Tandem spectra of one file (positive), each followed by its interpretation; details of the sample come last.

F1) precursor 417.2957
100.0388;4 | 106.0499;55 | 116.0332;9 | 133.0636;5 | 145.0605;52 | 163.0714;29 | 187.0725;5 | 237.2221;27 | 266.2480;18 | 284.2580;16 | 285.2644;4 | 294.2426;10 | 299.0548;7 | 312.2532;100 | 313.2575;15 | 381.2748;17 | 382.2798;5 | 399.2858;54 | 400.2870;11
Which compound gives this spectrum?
Ion C21H41N2O6+, likely [M+H]+ of C21H40N2O6; structure open. Retention 4.1 min.
Ranked candidates for C21H40N2O6 [M+H]+: CCCCCCCCCCCCCC(O)CC(=O)NCC(=O)NC(CO)C(=O)O (in silico): 20%; CC(C)CCCCCCCCCCC(O)CC(=O)NCC(=O)NC(CO)C(=O)O (in silico): 4%; something else: 76%

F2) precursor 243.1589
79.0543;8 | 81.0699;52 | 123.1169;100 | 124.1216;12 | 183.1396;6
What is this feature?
Ion C13H23O4+, likely [M+H]+ of C13H22O4; structure open. Retention 3.4 min.

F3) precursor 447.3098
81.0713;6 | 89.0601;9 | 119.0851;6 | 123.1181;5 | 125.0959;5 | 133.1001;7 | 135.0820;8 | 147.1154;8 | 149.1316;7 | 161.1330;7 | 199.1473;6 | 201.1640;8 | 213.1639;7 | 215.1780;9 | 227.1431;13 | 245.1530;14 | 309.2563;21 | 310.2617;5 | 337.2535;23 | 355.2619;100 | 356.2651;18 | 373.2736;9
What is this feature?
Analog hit: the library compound | CC(CCC(=O)OCC=CCO)C1CCC2C3CCC4CC(O)CCC4(C)C3CC(=O)C12C | [M+H]+ | delta -14.0157 | -CH2. (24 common, 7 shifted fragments) Formula C27H42O5, [M+H]+. The formula is firmer than the structure. Retention 4.7 min.

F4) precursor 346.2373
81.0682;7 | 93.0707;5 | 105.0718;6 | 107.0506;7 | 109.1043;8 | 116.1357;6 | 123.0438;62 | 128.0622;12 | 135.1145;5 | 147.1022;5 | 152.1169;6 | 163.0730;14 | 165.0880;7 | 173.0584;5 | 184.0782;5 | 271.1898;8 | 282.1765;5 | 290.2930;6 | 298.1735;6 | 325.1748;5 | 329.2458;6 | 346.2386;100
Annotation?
The ion is C21H32NO3+. Retention 4.0 min.

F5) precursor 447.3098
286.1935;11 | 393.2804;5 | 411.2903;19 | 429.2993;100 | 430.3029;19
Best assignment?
The ion is C27H43O5+. Retention 3.5 min.

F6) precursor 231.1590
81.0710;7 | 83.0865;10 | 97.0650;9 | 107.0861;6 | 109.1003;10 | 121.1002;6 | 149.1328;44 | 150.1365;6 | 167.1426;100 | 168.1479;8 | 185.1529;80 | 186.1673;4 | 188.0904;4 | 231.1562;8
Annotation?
Ion C12H23O4+, likely [M+H]+ of C12H22O4; structure open. Retention 3.0 min.

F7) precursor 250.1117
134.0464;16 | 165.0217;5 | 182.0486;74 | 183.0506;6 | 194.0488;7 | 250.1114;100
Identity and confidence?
Ion C11H16N5S+, likely [M+H]+ of C11H15N5S; structure open. Retention 3.1 min.
Ranked candidates for C11H15N5S [M+H]+: N-(3-methylbut-2-enyl)-2-methylsulfanyl-7H-purin-6-amine, CSc1nc(NCC=C(C)C)c2[nH]cnc2n1: 34%; something else: 66%

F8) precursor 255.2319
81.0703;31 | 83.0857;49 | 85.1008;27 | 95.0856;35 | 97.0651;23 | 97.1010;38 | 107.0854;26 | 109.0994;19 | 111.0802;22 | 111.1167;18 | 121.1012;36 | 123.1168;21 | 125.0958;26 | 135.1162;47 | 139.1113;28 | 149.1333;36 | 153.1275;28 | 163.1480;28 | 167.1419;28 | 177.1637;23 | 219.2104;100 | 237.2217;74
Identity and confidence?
The ion is C16H31O2+. Retention 4.3 min.

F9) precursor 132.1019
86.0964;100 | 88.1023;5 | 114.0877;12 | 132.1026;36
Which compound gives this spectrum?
Ion C6H14NO2+, likely [M+H]+ of C6H13NO2; structure open. Retention 0.6 min.
Ranked candidates for C6H13NO2 [M+H]+: Isoleucine, CCC(C)C(N)C(=O)O: 15%; Leucine, CC(C)CC(N)C(=O)O: 4%; something else: 81%

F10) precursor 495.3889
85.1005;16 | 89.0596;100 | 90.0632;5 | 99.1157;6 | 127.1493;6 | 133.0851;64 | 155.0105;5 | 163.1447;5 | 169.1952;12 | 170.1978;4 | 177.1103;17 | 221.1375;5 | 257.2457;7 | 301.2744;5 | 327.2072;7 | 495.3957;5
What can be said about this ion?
Ion C26H55O8+, likely [M+H]+ of C26H54O8; structure open. Retention 4.7 min.
Ranked candidates for C26H54O8 [M+H]+: Dodecylheptaglycol, CCCCCCCCCCCCOCCOCCOCCOCCOCCOCCOCCO: 49%; something else: 51%

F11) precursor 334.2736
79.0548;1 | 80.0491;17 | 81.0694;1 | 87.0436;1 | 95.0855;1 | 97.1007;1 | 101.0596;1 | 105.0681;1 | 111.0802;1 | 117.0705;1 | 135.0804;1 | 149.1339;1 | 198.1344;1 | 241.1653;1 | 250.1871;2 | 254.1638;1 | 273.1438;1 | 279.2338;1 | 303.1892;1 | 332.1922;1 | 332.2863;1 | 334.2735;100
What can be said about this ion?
The ion is C21H36NO2+. Retention 3.7 min.

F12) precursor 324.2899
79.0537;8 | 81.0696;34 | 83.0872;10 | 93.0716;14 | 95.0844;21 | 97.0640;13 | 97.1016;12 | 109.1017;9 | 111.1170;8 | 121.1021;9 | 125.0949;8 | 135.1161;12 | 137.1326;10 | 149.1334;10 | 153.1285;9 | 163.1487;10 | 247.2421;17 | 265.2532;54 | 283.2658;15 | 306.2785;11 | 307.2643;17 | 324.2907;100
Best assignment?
The ion is C20H38NO2+. Retention 5.0 min.

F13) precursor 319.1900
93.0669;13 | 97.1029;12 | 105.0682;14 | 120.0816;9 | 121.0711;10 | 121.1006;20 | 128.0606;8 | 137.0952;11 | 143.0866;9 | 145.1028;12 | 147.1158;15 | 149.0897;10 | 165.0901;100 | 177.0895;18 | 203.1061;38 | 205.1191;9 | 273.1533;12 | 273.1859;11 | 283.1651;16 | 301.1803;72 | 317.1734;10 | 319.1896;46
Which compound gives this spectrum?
The ion is C19H27O4+. Retention 3.3 min.

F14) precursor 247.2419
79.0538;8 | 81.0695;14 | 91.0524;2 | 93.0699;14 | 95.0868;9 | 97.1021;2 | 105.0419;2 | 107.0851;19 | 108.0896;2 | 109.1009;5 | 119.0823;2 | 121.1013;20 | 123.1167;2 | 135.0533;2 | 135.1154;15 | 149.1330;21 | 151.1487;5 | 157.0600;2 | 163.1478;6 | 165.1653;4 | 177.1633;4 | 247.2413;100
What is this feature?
The ion is C18H31+. Retention 5.0 min.

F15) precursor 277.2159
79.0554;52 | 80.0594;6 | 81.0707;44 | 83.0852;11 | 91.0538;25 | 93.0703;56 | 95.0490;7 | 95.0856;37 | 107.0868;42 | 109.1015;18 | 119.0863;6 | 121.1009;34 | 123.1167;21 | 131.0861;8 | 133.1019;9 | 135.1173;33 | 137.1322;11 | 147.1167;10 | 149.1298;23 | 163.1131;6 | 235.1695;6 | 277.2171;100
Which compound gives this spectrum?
The ion is C18H29O2+. Retention 4.1 min.

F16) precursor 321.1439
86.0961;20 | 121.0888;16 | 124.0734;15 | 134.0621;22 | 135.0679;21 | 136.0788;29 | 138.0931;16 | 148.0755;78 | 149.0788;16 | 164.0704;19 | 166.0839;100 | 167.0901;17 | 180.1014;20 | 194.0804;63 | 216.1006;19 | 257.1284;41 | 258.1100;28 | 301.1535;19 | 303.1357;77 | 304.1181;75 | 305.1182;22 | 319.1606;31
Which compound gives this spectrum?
The ion is C16H21N2O5+. Retention 2.6 min.

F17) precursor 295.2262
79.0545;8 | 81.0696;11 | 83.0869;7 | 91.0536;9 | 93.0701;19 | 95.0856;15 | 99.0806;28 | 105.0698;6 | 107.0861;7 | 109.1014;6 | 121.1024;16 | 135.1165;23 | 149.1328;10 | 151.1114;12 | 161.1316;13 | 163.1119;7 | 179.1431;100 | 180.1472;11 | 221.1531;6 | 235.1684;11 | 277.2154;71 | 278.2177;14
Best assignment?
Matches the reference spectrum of FA 18:3;O: C18H30O3, ion [M+H]+. Retention 4.6 min.

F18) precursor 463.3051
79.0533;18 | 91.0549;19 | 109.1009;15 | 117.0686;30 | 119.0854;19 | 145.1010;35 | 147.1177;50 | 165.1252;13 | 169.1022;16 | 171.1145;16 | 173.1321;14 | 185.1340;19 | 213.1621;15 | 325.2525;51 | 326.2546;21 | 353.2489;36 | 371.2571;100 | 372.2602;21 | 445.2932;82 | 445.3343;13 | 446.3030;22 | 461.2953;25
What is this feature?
The ion is C27H43O6+. Retention 3.3 min.

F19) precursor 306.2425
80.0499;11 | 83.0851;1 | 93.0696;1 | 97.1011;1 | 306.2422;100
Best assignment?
The ion is C19H32NO2+. Retention 3.2 min.

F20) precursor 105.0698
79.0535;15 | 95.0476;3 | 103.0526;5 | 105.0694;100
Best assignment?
The ion is C8H9+. May be an in-source fragment. Retention 2.7 min.

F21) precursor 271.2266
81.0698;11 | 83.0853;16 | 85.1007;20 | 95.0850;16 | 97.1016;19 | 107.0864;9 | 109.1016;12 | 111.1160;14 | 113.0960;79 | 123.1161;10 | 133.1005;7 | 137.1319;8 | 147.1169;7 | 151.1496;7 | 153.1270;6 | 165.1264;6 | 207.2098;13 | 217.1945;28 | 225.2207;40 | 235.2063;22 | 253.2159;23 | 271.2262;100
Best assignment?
The ion is C16H31O3+. Retention 4.5 min.

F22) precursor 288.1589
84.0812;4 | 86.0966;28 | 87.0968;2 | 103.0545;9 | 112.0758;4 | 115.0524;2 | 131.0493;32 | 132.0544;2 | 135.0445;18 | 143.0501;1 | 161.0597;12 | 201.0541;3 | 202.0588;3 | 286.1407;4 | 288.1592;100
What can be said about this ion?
Ion C17H22NO3+, likely [M+H]+ of C17H21NO3; structure open. Retention 3.6 min.
Ranked candidates for C17H21NO3 [M+H]+: 5-(1,3-benzodioxol-5-yl)-1-piperidin-1-ylpent-4-en-1-one, O=C(CCC=Cc1ccc2c(c1)OCO2)N1CCCCC1 (in silico): 15%; something else: 85%

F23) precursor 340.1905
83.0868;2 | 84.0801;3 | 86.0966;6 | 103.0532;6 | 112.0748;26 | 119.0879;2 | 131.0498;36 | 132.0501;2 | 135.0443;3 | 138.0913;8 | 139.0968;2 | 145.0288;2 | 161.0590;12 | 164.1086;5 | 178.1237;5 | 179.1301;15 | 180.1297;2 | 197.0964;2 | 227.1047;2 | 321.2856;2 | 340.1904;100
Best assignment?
The ion is C21H26NO3+. Likely class: Benzodioxoles. Retention 4.5 min.

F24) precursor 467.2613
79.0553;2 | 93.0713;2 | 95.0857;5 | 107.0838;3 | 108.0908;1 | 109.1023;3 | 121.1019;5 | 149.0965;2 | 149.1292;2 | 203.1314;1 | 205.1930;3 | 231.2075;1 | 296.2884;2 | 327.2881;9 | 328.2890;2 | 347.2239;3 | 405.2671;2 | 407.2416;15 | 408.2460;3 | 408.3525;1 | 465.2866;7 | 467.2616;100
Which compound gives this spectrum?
Ion C23H40NaO8+, likely [M+Na]+ of C23H40O8; structure open. Retention 4.5 min.

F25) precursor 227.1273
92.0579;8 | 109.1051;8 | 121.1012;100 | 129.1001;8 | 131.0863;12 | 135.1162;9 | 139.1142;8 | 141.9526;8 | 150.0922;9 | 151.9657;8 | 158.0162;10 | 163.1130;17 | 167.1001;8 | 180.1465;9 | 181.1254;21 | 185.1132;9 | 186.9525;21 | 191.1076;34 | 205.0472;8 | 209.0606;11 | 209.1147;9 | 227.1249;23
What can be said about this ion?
The ion is C12H19O4+. Retention 1.5 min.

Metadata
Species: Homo sapiens
Acquired on: maXis
Material: feces (swab extract)
Method: RP C18 LC-MS/MS positive, maXis qTOF
Extract: 90% ethanol
Data set: AMG 500 antibiotics 09222016
Accession: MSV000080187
